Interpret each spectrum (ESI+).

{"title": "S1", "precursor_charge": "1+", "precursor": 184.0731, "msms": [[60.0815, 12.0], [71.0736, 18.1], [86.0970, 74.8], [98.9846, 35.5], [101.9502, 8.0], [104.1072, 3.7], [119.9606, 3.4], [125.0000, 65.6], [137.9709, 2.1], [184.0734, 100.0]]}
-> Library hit: Phosphocholine; C5H15NO4P; [M]+; C[N+](C)(C)CCOP(=O)(O)O. Belongs to Organic nitrogen compounds > Organonitrogen compounds. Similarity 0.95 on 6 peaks. RT 2.2 min.
Peaks: m/z 60.0815 C3H10N+ protonated trimethylamine | m/z 86.0970 C5H12N+ loss of H3PO4 | m/z 98.9846 H4O4P+ loss of C5H11N | m/z 104.1072 C5H14NO+ choline | m/z 125.0000 C2H6O4P+ loss of C3H9N | m/z 184.0734 C5H15NO4P+ precursor

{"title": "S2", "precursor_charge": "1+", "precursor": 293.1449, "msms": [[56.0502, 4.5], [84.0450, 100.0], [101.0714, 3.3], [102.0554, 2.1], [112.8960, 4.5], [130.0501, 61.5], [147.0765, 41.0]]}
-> Composition C10H21N4O6+; not identified further. Class: Carboxylic acids and derivatives. RT 2.1 min.
Candidates for C5H10N2O3 [2M+H]+, with the chance of each: Glutamine, NC(=O)CCC(N)C(=O)O (30%) | none of these (70%)
Peaks: m/z 56.0502 C3H6N+ | m/z 84.0450 C4H6NO+ | m/z 130.0501 C5H8NO3+ | m/z 147.0765 C5H11N2O3+

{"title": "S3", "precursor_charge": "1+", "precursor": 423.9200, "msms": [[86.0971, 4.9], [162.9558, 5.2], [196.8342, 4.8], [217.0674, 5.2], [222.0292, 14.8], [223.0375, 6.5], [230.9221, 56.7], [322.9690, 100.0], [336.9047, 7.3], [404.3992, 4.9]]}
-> Not annotated. RT 2.2 min.

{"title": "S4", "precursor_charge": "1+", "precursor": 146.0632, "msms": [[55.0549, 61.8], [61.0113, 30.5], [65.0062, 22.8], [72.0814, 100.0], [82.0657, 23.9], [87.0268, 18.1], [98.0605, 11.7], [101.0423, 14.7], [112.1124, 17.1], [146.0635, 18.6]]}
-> Composition C6H12NOS+; not identified further. RT 2.1 min.
Peaks: m/z 55.0549 C4H7+ loss of C2H5NOS | m/z 61.0113 C2H5S+ loss of C4H7NO | m/z 65.0062 CH5OS+ loss of C5H7N | m/z 72.0814 C4H10N+ loss of C2H2OS | m/z 82.0657 C5H8N+ loss of CH4OS | m/z 87.0268 C4H7S+ loss of C2H5NO | m/z 98.0605 C5H8NO+ loss of CH4S | m/z 101.0423 C5H9S+ loss of CH3NO | m/z 146.0635 C6H12NOS+ precursor

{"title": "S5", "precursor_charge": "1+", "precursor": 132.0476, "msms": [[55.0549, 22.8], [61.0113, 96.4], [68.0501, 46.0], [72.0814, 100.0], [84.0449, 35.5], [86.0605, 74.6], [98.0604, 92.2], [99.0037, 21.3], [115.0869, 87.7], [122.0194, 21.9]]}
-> Composition C5H10NOS+; not identified further. RT 2.2 min.
Peaks: m/z 55.0549 C4H7+ loss of CH3NOS | m/z 61.0113 C2H5S+ loss of C3H5NO | m/z 68.0501 C4H6N+ loss of CH4OS | m/z 72.0814 C4H10N+ loss of COS | m/z 84.0449 C4H6NO+ loss of CH4S | m/z 86.0605 C4H8NO+ loss of CH2S | m/z 98.0604 C5H8NO+ loss of H2S

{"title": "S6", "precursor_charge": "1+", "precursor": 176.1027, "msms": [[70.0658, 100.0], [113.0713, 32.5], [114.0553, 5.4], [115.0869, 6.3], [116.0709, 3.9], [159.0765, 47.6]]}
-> C6H13N3O3, seen as [M+H]+. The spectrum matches Citrulline, NC(=O)NCCCC(N)C(=O)O (MSI level 2). Isomers are not excluded. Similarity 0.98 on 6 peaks. RT 2.2 min.
Peaks: m/z 70.0658 C4H8N+ | m/z 113.0713 C5H9N2O+ loss of CH5NO2 | m/z 114.0553 C5H8NO2+ loss of CH6N2O | m/z 115.0869 C5H11N2O+ loss of CH3NO2 | m/z 116.0709 C5H10NO2+ (*CCCC(N)C(=O)O) | m/z 159.0765 C6H11N2O3+ loss of NH3

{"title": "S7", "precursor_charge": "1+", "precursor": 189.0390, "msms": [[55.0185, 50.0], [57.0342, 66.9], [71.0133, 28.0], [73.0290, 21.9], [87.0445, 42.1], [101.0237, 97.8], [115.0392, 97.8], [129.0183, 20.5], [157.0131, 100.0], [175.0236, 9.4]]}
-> Composition C7H9O6+; not identified further. RT 2.3 min.
Peaks: m/z 55.0185 C3H3O+ | m/z 57.0342 C3H5O+ | m/z 71.0133 C3H3O2+ | m/z 73.0290 C3H5O2+ | m/z 87.0445 C4H7O2+ | m/z 101.0237 C4H5O3+ loss of C3H4O3 | m/z 115.0392 C5H7O3+ loss of C2H2O3 | m/z 129.0183 C5H5O4+ loss of C2H4O2 | m/z 157.0131 C6H5O5+ loss of CH4O | m/z 175.0236 C6H7O6+ loss of CH2

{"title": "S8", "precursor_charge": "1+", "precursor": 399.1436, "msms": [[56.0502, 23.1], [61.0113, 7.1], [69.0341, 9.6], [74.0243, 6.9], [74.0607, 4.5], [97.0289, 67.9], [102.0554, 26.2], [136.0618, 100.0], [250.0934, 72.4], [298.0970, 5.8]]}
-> Neutral formula C15H22N6O5S ([M+H]+); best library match S-adenosyl-L-methionine, SMILES c12ncn(C3OC(C[S+](C)CCC(N)C(=O)[O-])C(O)C3O)c1ncnc2N. Stereochemistry is not determined. Class: 5-deoxyribonucleosides. RT 2.1 min.
Peaks: m/z 56.0502 C3H6N+ | m/z 61.0113 C2H5S+ | m/z 69.0341 C4H5O+ | m/z 74.0243 C2H4NO2+ | m/z 74.0607 C3H8NO+ | m/z 97.0289 C5H5O2+ | m/z 102.0554 C4H8NO2+ | m/z 250.0934 C10H12N5O3+ (*CC1OC(n2cnc3c(N)ncnc32)C(O)C1O) | m/z 298.0970 C11H16N5O3S+

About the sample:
Sample origin: Arabidopsis thaliana
Acquired on: Q Exactive
Preparation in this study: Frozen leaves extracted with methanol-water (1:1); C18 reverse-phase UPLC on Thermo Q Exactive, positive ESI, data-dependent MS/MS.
Genotype: sulfotransferase 2a mutant
Method: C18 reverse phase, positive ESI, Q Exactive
Extract: methanol-water (1:1)
Setting: far-red enriched light
Treatment: wounding
Time: 3 h after wounding
Material: leaves
Title: Athaliana WT mutant 0-6h positive mode
